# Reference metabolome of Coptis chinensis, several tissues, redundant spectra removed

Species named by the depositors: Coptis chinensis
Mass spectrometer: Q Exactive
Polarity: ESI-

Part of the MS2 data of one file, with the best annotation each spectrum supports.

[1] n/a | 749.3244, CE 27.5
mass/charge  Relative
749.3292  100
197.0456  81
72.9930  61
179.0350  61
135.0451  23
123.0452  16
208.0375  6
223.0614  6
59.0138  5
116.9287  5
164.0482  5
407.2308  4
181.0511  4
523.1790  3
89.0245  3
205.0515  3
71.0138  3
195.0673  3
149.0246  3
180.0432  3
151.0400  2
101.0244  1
No confident match or formula.

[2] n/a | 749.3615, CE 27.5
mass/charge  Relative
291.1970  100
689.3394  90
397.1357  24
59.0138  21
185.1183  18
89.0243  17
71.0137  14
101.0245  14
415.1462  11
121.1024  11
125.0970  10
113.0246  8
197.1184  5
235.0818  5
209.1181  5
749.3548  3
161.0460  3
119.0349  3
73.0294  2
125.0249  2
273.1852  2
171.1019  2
Ion formula C35H57O17-; adduct and structure open. Estimated probability 0.90.
Assigned peaks: 749.3548 = precursor; 689.3394 = C33H53O15- (C2H4O2 lost); 415.1462 = C15H27O13-; 397.1357 = C15H25O12-; 291.1970 = C18H27O3-; 235.0818 = C9H15O7-; 209.1181 = C12H17O3-; 197.1184 = C11H17O3-; 185.1183 = C10H17O3-; 125.0970 = C8H13O-; 121.1024 = C9H13-; 113.0246 = C5H5O3-; 101.0245 = C4H5O3-; 89.0243 = C3H5O3-; 71.0137 = C3H3O2-; 59.0138 = C2H3O2-

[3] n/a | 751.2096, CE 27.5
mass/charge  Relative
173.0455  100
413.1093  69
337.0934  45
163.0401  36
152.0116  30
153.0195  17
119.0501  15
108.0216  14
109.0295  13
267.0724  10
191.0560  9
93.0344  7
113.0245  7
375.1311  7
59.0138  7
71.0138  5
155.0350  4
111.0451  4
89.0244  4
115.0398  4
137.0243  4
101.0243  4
Best ion formula, uncertain: C34H39O19-. Estimated probability 0.64.
Assigned peaks: 413.1093 = C18H21O11-; 375.1311 = C16H23O10-; 337.0934 = C16H17O8-; 267.0724 = C9H15O9-; 191.0560 = C7H11O6-; 173.0455 = C7H9O5-; 163.0401 = C9H7O3-; 155.0350 = C7H7O4-; 153.0195 = C7H5O4-; 152.0116 = C7H4O4-•; 119.0501 = C8H7O-; 113.0245 = C5H5O3-; 111.0451 = C6H7O2-; 109.0295 = C6H5O2-; 108.0216 = C6H4O2-•; 93.0344 = C6H5O-; 71.0138 = C3H3O2-; 59.0138 = C2H3O2-

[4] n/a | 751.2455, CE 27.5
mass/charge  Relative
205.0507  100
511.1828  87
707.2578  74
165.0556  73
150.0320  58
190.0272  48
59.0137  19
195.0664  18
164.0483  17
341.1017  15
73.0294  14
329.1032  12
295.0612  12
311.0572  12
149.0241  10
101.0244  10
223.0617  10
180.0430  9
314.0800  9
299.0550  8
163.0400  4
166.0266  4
C35H43O18-; most likely C35H44O18 as [M-H]-. No structure assigned. Likely class: Cinnamic acids and derivatives. Estimated probability 0.84.
Assigned peaks: 707.2578 = C34H43O16- (CO2 lost); 511.1828 = C24H31O12-; 329.1032 = C18H17O6-; 311.0572 = C17H11O6-; 295.0612 = C17H11O5-; 223.0617 = C11H11O5-; 205.0507 = C11H9O4-; 195.0664 = C10H11O4-; 190.0272 = C10H6O4-•; 165.0556 = C9H9O3-; 164.0483 = C9H8O3-•; 163.0400 = C9H7O3-; 150.0320 = C8H6O3-•; 149.0241 = C8H5O3-; 101.0244 = C4H5O3-; 73.0294 = C3H5O2-; 59.0137 = C2H3O2-
Possible structures for C35H44O18 [M-H]- (probability): COc1cc(C=CC(=O)OCC2OC(OC3(CO)OC(CO)C(O)C3OC(=O)C=Cc3cc(OC)c(O)c(OC)c3)C(O)C(O)C2O)cc(OC)c1C, p=0.44; not listed, p=0.56

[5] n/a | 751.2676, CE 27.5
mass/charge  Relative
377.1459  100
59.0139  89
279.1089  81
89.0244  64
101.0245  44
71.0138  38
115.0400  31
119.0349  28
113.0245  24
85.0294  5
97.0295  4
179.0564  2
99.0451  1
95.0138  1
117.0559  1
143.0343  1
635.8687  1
Best ion formula, uncertain: C32H47O20-. Estimated probability 0.81.
Assigned peaks: 377.1459 = C16H25O10-; 279.1089 = C11H19O8-; 119.0349 = C4H7O4-; 115.0400 = C5H7O3-; 113.0245 = C5H5O3-; 101.0245 = C4H5O3-; 97.0295 = C5H5O2-; 89.0244 = C3H5O3-; 85.0294 = C4H5O2-; 71.0138 = C3H3O2-; 59.0139 = C2H3O2-

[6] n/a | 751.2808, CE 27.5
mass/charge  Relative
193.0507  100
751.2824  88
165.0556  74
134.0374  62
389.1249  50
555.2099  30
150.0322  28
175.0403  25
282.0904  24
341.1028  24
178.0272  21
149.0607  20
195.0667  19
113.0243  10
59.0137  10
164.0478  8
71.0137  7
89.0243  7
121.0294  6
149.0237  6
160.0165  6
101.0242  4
C36H47O17-; most likely C36H48O17 as [M-H]-. No structure assigned. Estimated probability 0.94.
Assigned peaks: 751.2824 = precursor; 555.2099 = C26H35O13-; 389.1249 = C20H21O8-; 341.1028 = C19H17O6-; 282.0904 = C17H14O4-•; 195.0667 = C10H11O4-; 193.0507 = C10H9O4-; 178.0272 = C9H6O4-•; 175.0403 = C10H7O3-; 165.0556 = C9H9O3-; 150.0322 = C8H6O3-•; 149.0607 = C9H9O2-; 149.0237 = C8H5O3-; 134.0374 = C8H6O2-•; 121.0294 = C7H5O2-; 113.0243 = C5H5O3-; 89.0243 = C3H5O3-; 71.0137 = C3H3O2-; 59.0137 = C2H3O2-

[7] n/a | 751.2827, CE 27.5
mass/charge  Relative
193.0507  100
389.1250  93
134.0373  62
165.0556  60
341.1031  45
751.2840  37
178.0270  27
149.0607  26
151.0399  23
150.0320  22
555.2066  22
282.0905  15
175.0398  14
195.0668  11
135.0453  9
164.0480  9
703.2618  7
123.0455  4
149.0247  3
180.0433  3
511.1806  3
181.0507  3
C36H47O17-; most likely C36H48O17 as [M-H]-. No structure assigned. Estimated probability 0.94.
Assigned peaks: 751.2840 = precursor; 703.2618 = C35H43O15- (CH4O2 lost); 555.2066 = C26H35O13-; 389.1250 = C20H21O8-; 341.1031 = C19H17O6-; 282.0905 = C17H14O4-•; 195.0668 = C10H11O4-; 193.0507 = C10H9O4-; 178.0270 = C9H6O4-•; 175.0398 = C10H7O3-; 165.0556 = C9H9O3-; 151.0399 = C8H7O3-; 150.0320 = C8H6O3-•; 149.0607 = C9H9O2-; 135.0453 = C8H7O2-; 134.0373 = C8H6O2-•

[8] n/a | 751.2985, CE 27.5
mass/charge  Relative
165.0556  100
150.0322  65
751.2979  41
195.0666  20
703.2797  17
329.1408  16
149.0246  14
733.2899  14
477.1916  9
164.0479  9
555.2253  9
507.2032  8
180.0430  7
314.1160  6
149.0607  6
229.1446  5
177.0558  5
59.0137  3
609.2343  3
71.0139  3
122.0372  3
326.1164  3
C40H47O14-; most likely C40H48O14 as [M-H]-. No structure assigned. Estimated probability 0.97.
Assigned peaks: 751.2979 = precursor; 733.2899 = C40H45O13- (H2O lost); 555.2253 = C30H35O10-; 507.2032 = C29H31O8-; 477.1916 = C28H29O7-; 329.1408 = C19H21O5-; 229.1446 = C12H21O4-; 195.0666 = C10H11O4-; 177.0558 = C10H9O3-; 165.0556 = C9H9O3-; 150.0322 = C8H6O3-•; 149.0607 = C9H9O2-; 149.0246 = C8H5O3-
Possible structures for C40H48O14 [M-H]- (probability): COc1cc(C(O)C(CO)Oc2ccc(CC3COC(c4ccc(OC(CO)C(O)c5ccc(O)c(OC)c5)c(OC)c4)C3CO)cc2OC)ccc1O (in silico), p=0.15; not listed, p=0.85
